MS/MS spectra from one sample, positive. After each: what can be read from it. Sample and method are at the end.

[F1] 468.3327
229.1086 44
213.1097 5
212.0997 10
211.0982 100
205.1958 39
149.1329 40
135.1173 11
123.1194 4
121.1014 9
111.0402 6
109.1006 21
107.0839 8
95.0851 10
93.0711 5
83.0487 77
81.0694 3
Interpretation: Likely formula C26H42O6 ([M+NH4]+, ion C26H46NO6+). Likely class: Prenol lipids. Estimated probability 0.97. RT 4.5 min.
Structure candidates for C26H42O6 [M+NH4]+, most likely first: C=C1CCCC2(C)CCC(C(C)(C)OC3OC(C)C(O)C(O)C3OC(=O)C(C)=CC)CC12, p=0.15; none of these, p=0.85

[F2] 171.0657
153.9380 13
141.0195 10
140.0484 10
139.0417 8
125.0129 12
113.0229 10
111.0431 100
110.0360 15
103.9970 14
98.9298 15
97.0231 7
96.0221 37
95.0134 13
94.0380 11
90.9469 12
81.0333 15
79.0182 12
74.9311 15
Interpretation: Composition C8H11O4+; not identified further. Estimated probability 0.96. RT 1.8 min.
Structure candidates for C8H10O4 [M+H]+, most likely first: 4,5-dimethoxybenzene-1,3-diol, COc1cc(O)cc(O)c1OC, p=0.13; COc1cc(O)cc(OC)c1O, p=0.05; Kojic acid dimethyl ether, COCc1cc(=O)c(OC)co1, p=0.03; none of these, p=0.79

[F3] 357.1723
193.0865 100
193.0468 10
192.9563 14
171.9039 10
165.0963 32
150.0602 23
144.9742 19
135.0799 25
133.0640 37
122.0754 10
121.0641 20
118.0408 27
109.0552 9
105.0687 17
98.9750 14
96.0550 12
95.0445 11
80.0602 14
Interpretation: Composition C21H25O5+; not identified further. Estimated probability 0.90. RT 3.5 min.
Structure candidates for C21H26O6 [M+H-H2O]+, most likely first: C=CCc1cc(OC)c(OC(C)C(O)c2ccc(O)c(OC)c2)c(OC)c1, p=0.30; none of these, p=0.70

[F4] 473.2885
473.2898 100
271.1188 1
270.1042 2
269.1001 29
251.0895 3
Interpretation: Likely formula C26H42O6 ([M+Na]+, ion C26H42NaO6+). Estimated probability 0.97. RT 4.4 min.

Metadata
MS platform: Maxis II HD Bruker q-TOF
Study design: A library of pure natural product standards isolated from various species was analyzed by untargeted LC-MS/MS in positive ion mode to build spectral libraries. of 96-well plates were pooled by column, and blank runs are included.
Preparation in this study: Pooled natural product standards from 96-well plates; single LC method for both polarities; Maxis II HD Bruker q-TOF, positive ESI, data-dependent MS/MS.
Run type: standard
Project: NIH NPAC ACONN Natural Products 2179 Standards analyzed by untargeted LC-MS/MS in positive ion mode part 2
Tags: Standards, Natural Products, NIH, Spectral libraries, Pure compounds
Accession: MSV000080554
